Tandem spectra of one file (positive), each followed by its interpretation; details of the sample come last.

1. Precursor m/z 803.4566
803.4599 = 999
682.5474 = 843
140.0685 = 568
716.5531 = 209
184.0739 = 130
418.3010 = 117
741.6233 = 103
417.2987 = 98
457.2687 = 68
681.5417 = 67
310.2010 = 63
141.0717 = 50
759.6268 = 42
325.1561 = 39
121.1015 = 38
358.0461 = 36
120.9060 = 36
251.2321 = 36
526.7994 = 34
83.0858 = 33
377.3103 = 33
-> Unassigned. tR 6.3 min.

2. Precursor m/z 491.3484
180.1020 = 999 C10H14NO2+
120.0809 = 911 C8H10N+
86.0966 = 674 C5H12N+
284.2586 = 594 C17H34NO2+
109.1015 = 62 C8H13+
163.0756 = 42 C10H11O2+
312.2539 = 40
121.0648 = 39
210.0905 = 34
131.0495 = 33
327.1257 = 29
379.4143 = 29
271.7689 = 26
152.0381 = 22
-> C28H47N2O5+; most likely C28H46N2O5 as [M+H]+. No structure assigned. Class: Carboxylic acids and derivatives. Confidence 0.99. tR 6.3 min.

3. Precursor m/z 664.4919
523.4717 = 999 C33H63O4+
95.0857 = 202 C7H11+
81.0702 = 130 C6H9+
109.1013 = 112 C8H13+
83.0857 = 95 C6H11+
97.1012 = 84 C7H13+
85.1014 = 71 C6H13+
123.1168 = 67 C9H15+
111.1171 = 61 C8H15+
299.2590 = 38
184.0737 = 36
268.2635 = 35
151.1482 = 29
137.1328 = 26
207.2119 = 25
125.1327 = 25
-> phosphatidylethanolamine; PE 30:0; C35H70NO8P; [M+H]+. tR 6.4 min.

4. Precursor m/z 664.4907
523.4720 = 999 C33H63O4+
95.0856 = 181 C7H11+
81.0701 = 127 C6H9+
109.1013 = 106 C8H13+
97.1014 = 77 C7H13+
83.0859 = 72 C6H11+
123.1171 = 65 C9H15+
85.1014 = 50 C6H13+
111.1170 = 49 C8H15+
137.1330 = 49 C10H17+
268.2643 = 37
299.2584 = 31
125.1330 = 28
151.1480 = 27
-> [M+H]+ of PE 30:0, C35H70NO8P (rule-based lipid annotation). Sum composition; the individual chains are not resolved. tR 6.5 min.

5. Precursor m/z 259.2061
175.1482 = 999 C13H19+ loss of C5H8O
259.2059 = 456 C18H27O+ precursor
119.0856 = 395 C9H11+
159.1170 = 266 C12H15+
201.1638 = 249 C15H21+ loss of C3H6O
161.1326 = 244 C12H17+ loss of C6H10O
133.1012 = 240 C10H13+
123.1169 = 219 C9H15+
145.1012 = 214 C11H13+
135.0805 = 214 C9H11O+
85.0650 = 188 C5H9O+
185.1326 = 157 C14H17+ loss of C4H10O
171.1169 = 143 C13H15+ loss of C5H12O
111.0805 = 127 C7H11O+
147.1169 = 127 C11H15+
241.1952 = 125 C18H25+ loss of H2O
105.0700 = 122 C8H9+
95.0856 = 120 C7H11+
107.0856 = 119 C8H11+
109.1013 = 111 C8H13+
121.1012 = 99 C9H13+
109.0649 = 95 C7H9O+
-> Ion formula C18H27O+; adduct and structure open. Class: Prenol lipids. May be an in-source fragment. Confidence 1.00. tR 6.5 min.

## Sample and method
Source given for the study: intertidal stromatolite eubacteria ensemble
Mass spectrometer: Q Exactive
Preparation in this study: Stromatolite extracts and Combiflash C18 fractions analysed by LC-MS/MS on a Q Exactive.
Flag: 7
Setting: intertidal pool
Material: stromatolite
Dataset: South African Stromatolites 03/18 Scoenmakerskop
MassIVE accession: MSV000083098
